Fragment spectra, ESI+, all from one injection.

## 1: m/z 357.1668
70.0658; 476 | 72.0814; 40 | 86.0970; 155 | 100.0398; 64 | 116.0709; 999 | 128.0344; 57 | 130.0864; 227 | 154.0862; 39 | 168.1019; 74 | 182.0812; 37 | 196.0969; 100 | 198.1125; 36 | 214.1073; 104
Fragments: 116.0709 C5H10NO2+, 70.0658 C4H8N+. Likely formula C16H24N2O7 ([M+H]+, ion C16H25N2O7+). Class: Carboxylic acids and derivatives. RT = 553 s

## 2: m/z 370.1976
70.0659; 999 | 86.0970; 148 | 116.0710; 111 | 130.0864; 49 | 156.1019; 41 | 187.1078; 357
Assigned ions: 187.1078 C8H15N2O3+, 116.0710 C5H10NO2+, 86.0970 C5H12N+, 70.0659 C4H8N+. Likely formula C17H27N3O6 ([M+H]+, ion C17H28N3O6+). RT = 555 s

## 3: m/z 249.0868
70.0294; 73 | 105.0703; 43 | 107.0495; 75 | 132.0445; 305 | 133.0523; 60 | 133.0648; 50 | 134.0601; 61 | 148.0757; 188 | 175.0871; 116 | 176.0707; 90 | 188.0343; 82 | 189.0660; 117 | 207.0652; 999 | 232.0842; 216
Main product ions: 207.0652 C11H11O4+, 132.0445 C8H6NO+. Likely formula C12H12N2O4 ([M+H]+, ion C12H13N2O4+). RT = 564 s

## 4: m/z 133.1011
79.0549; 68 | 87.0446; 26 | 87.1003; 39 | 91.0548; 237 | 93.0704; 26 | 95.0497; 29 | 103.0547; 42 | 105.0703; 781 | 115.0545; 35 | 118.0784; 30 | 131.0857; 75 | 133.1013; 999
Fragment formulas: 105.0703 C8H9+, 103.0547 C8H7+, 91.0548 C7H7+, 79.0549 C6H7+. The ion is C10H13+. Class: Benzene and substituted derivatives. RT = 567 s

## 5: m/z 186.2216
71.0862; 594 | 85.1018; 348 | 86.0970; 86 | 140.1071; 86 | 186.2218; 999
The ion is C12H28N+. Class: Organonitrogen compounds. RT = 567 s

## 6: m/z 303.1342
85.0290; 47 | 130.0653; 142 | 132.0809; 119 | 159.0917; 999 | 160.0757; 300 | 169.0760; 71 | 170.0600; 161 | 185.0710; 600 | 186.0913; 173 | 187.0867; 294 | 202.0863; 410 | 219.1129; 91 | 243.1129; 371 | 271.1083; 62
Assigned ions: 185.0710 C11H9N2O+, 159.0917 C10H11N2+. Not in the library, but it fragments like 3-hydroxypentanoyl tryptophan (CCC(O)CC(=O)NC(Cc1c[nH]c2ccccc12)C(=O)O) offset by -2.0157 = -H2. (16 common, 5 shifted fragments) Ion C16H19N2O4+, neutral C16H18N2O4. Likely change: two fewer hydrogens (one more ring or double bond). Treat the relationship as a lead only. RT = 574 s

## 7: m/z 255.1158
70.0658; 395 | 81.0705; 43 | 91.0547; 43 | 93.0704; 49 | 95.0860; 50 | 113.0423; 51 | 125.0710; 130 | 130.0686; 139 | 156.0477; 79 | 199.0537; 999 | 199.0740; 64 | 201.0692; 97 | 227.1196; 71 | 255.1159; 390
Assigned ions: 201.0692 C8H13N2O2S+, 199.0537 C8H11N2O2S+, 156.0477 C7H10NOS+, 130.0686 C6H12NS+, 125.0710 C6H9N2O+, 70.0658 C4H8N+. The ion is C12H19N2O2S+. RT = 578 s

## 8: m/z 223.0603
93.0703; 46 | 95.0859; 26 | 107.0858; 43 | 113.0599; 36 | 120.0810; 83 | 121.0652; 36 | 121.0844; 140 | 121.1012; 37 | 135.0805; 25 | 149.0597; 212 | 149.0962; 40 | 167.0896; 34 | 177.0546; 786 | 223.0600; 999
Main product ions: 177.0546 C10H9O3+, 149.0597 C9H9O2+, 121.0652 C8H9O+, 107.0858 C8H11+, 93.0703 C7H9+. C11H11O5+ fits the precursor and fragments; [M+H]+ of C11H10O5. Structure not assigned. RT = 582 s

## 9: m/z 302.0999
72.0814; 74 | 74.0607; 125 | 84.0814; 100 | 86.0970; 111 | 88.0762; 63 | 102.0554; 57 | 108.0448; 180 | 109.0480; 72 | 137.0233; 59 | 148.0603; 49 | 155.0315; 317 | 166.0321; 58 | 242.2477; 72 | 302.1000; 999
Fragment formulas: 155.0315 C5H8NaO4+, 108.0448 C6H6NO+, 86.0970 C5H12N+, 74.0607 C3H8NO+. Likely formula C14H17NO5 ([M+Na]+, ion C14H17NNaO5+). RT = 584 s

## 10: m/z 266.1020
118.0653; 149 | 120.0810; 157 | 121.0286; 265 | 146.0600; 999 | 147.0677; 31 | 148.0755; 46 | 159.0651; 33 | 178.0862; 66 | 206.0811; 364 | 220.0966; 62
Peaks explained: 206.0811 C11H12NO3+, 146.0600 C9H8NO+, 121.0286 C7H5O2+, 120.0810 C8H10N+. The ion is C13H16NO5+. RT = 585 s

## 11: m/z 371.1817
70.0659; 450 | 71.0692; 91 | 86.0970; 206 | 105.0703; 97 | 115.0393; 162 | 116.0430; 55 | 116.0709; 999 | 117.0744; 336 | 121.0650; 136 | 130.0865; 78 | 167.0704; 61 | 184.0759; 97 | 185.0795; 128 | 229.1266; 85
Fragments: 116.0709 C5H10NO2+, 86.0970 C5H12N+, 70.0659 C4H8N+. Likely formula C17H26N2O7 ([M+H]+, ion C17H27N2O7+). Class: Carboxylic acids and derivatives. RT = 587 s.
Candidates for C17H26N2O7 [M+H]+, with the chance of each: CCOC(=O)C1OC1C(=O)NC(C(=O)N1CCCC1C(=O)O)C(C)CC (14%); not listed (86%)

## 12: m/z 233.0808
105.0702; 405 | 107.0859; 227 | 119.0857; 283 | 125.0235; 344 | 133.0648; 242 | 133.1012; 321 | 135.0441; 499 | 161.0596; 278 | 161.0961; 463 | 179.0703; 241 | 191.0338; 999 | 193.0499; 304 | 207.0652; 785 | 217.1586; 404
Assigned ions: 207.0652 C11H11O4+, 191.0338 C10H7O4+, 161.0961 C11H13O+, 135.0441 C8H7O2+. The ion is C13H13O4+. RT = 593 s.
Candidates for C13H14O5 [M+H-H2O]+, with the chance of each: Citrinin, CC1=C2C(=COC(C)C2C)C(=O)C(C(=O)O)=C1O (17%); not listed (83%)

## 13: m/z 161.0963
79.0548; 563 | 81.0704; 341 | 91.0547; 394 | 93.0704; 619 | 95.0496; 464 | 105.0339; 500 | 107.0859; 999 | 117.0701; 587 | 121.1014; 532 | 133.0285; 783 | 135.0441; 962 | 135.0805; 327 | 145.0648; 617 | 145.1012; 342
The ion is C11H13O+. RT = 597 s

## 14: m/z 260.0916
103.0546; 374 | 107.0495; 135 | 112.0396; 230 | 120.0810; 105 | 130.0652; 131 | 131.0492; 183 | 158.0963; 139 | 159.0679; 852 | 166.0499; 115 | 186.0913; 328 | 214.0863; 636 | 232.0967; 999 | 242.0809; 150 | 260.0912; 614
Fragment formulas: 232.0967 C13H14NO3+, 214.0863 C13H12NO2+, 103.0546 C8H7+. The ion is C14H14NO4+. RT = 603 s

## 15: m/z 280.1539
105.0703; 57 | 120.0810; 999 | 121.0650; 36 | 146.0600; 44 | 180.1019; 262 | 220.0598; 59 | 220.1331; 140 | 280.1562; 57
Main product ions: 220.1331 C13H18NO2+, 180.1019 C10H14NO2+, 146.0600 C9H8NO+, 121.0650 C8H9O+, 120.0810 C8H10N+. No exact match. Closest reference: 3-hydroxypentanoyl phenylalanine, CCC(O)CC(=O)NC(Cc1ccccc1)C(=O)O ([M+H]+ 266.1387), shifted by +14.0157 (+CH2). (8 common, 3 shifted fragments) Formula C15H21NO4, [M+H]+. Probably one more CH2 (methylated form or homolog); the site is not known. The formula is firmer than the structure. RT = 606 s

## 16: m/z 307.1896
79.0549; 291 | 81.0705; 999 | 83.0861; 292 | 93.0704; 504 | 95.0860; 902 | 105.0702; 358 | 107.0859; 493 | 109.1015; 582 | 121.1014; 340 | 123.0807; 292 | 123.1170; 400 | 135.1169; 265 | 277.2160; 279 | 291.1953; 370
Assigned ions: 123.1170 C9H15+, 109.1015 C8H13+, 107.0859 C8H11+, 95.0860 C7H11+, 93.0704 C7H9+, 81.0705 C6H9+. The ion is C18H27O4+. RT = 614 s

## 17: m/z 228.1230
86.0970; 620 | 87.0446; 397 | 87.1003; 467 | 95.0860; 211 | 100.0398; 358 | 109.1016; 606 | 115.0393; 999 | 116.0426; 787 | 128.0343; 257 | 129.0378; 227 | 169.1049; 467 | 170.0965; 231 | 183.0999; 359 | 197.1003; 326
Fragments: 128.0343 C5H6NO3+, 115.0393 C5H7O3+, 109.1016 C8H13+, 100.0398 C4H6NO2+, 87.0446 C4H7O2+, 86.0970 C5H12N+. The ion is C11H18NO4+. RT = 616 s

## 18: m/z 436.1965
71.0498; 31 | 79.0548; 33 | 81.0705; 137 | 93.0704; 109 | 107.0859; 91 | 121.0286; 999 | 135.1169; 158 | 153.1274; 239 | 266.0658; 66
The ion is C22H30NO8+. Class: Carboxylic acids and derivatives. RT = 617 s

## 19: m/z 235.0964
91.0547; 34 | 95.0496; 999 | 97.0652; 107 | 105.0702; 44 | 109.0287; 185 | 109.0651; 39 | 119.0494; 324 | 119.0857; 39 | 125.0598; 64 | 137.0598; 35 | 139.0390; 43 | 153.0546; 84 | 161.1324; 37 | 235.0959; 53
Main product ions: 153.0546 C8H9O3+, 125.0598 C7H9O2+, 119.0494 C8H7O+, 109.0287 C6H5O2+, 97.0652 C6H9O+, 95.0496 C6H7O+. The ion is C13H15O4+. RT = 621 s

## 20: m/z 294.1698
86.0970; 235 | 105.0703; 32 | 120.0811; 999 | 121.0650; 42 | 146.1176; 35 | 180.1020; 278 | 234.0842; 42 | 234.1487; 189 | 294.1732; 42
Assigned ions: 180.1020 C10H14NO2+, 120.0811 C8H10N+. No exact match. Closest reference: 3-hydroxypentanoyl phenylalanine, CCC(O)CC(=O)NC(Cc1ccccc1)C(=O)O ([M+H]+ 266.1387), shifted by +28.0313 (+C2H4). (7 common, 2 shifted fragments) That gives C16H23NO4 ([M+H]+). The link is tentative. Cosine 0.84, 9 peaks. RT = 622 s

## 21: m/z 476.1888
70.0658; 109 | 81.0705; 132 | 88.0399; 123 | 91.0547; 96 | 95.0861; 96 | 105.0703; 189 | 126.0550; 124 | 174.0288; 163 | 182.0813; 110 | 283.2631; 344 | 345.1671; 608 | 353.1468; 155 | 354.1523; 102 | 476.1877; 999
Fragment formulas: 345.1671 C18H26NaO5+, 105.0703 C8H9+, 81.0705 C6H9+. Likely formula C22H31NO9 ([M+Na]+, ion C22H31NNaO9+). RT = 627 s

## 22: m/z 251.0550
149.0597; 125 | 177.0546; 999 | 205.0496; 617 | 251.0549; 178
Peaks explained: 205.0496 C11H9O4+, 177.0546 C10H9O3+. Likely formula C12H10O6 ([M+H]+, ion C12H11O6+). RT = 636 s.
Candidates for C12H10O6 [M+H]+, with the chance of each: (8-hydroxy-6-methoxy-1-oxoisochromen-3-yl)methyl formate, COc1cc(O)c2c(=O)oc(COC=O)cc2c1 (16%); 7-ethyl-3,5,6,8-tetrahydroxynaphthalene-1,2-dione, CCc1c(O)c(O)c2c(c1O)C(=O)C(=O)C(O)=C2 (6%); 2-(8-hydroxy-6-methoxy-1-oxo-1H-isochromen-3-yl)acetic acid, COc1cc(O)c2c(=O)oc(CC(=O)O)cc2c1 (4%); not listed (74%)

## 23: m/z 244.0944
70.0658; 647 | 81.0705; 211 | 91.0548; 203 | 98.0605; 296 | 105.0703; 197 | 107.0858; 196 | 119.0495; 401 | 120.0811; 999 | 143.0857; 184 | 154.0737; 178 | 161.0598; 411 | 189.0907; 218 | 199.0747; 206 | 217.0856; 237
The ion is C12H15NNaO3+. Another ion of the same compound would help confirm this. RT = 637 s

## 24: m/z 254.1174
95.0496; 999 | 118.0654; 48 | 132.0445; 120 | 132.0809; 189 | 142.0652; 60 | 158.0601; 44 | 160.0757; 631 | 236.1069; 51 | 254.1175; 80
Peaks explained: 160.0757 C10H10NO+, 132.0809 C9H10N+, 132.0445 C8H6NO+, 95.0496 C6H7O+. The ion is C16H16NO2+. RT = 640 s

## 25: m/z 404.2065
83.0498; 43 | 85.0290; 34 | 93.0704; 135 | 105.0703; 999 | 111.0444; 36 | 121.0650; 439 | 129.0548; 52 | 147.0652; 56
Assigned ions: 121.0650 C8H9O+, 105.0703 C8H9+, 93.0704 C7H9+. Likely formula C22H26O6 ([M+NH4]+, ion C22H30NO6+). RT = 640 s.
Candidates for C22H26O6 [M+NH4]+, with the chance of each: Cc1ccc(C2OC3COC(c4ccc(C)cc4)OC3C(C(O)CO)O2)cc1 (47%); Cc1ccc(C2OCC(C(O)C(O)C3COC(c4ccc(C)cc4)O3)O2)cc1 (9%); Cc1ccccc1C1OC2COC(c3ccccc3C)OC2C(C(O)CO)O1 (4%); Cc1ccc(C2OCC(C3OC(c4ccc(C)cc4)OC3C(O)CO)O2)cc1 (3%); not listed (37%)

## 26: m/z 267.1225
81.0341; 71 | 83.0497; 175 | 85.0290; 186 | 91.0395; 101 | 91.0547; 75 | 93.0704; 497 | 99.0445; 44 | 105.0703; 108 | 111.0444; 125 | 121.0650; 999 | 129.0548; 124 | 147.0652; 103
Fragments: 121.0650 C8H9O+, 93.0704 C7H9+, 85.0290 C4H5O2+. The ion is C14H19O5+. RT = 640 s

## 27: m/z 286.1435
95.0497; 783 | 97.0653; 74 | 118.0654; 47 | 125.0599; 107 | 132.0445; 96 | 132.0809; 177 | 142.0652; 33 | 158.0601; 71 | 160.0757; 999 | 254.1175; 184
Assigned ions: 254.1175 C16H16NO2+, 160.0757 C10H10NO+, 95.0497 C6H7O+. Likely formula C17H19NO3 ([M+H]+, ion C17H20NO3+). Class: Indoles and derivatives. RT = 641 s

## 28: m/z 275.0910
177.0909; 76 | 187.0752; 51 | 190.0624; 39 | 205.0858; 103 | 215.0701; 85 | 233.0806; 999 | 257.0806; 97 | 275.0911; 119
Main product ions: 257.0806 C15H13O4+, 233.0806 C13H13O4+, 215.0701 C13H11O3+, 205.0858 C12H13O3+, 187.0752 C12H11O2+, 177.0909 C11H13O2+. The ion is C15H15O5+. RT = 642 s

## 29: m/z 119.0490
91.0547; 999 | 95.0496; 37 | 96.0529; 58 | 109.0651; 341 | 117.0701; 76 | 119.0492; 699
The ion is C8H7O+. RT = 642 s

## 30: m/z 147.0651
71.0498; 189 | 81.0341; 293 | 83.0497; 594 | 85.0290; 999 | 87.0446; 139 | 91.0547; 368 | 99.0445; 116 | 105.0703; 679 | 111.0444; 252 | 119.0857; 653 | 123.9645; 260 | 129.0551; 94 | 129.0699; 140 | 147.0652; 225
Fragment formulas: 85.0290 C4H5O2+, 83.0497 C5H7O+. The ion is C6H11O4+. RT = 642 s

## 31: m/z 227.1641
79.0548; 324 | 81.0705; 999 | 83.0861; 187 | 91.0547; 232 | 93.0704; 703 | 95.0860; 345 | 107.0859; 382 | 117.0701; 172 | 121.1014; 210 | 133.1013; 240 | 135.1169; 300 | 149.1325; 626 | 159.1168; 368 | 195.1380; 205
The ion is C13H23O3+. RT = 645 s

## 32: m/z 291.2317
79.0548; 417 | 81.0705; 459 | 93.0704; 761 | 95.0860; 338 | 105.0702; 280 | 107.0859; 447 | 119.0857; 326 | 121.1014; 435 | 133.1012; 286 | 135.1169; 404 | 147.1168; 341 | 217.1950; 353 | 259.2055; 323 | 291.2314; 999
Fragments: 135.1169 C10H15+, 121.1014 C9H13+, 107.0859 C8H11+, 93.0704 C7H9+, 81.0705 C6H9+, 79.0548 C6H7+. The ion is C19H31O2+. Class: Fatty Acyls. RT = 645 s

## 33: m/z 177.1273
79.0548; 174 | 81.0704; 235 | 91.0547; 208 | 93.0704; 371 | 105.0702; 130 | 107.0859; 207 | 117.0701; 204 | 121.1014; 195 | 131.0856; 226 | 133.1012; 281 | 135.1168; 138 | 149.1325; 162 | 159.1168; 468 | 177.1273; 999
Fragments: 159.1168 C12H15+, 133.1012 C10H13+, 131.0856 C10H11+, 93.0704 C7H9+, 91.0547 C7H7+, 81.0704 C6H9+. The ion is C12H17O+. RT = 646 s

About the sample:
Organism listed for the study: Streptomyces
Instrument: Q Exactive
Extract: methanol
Study: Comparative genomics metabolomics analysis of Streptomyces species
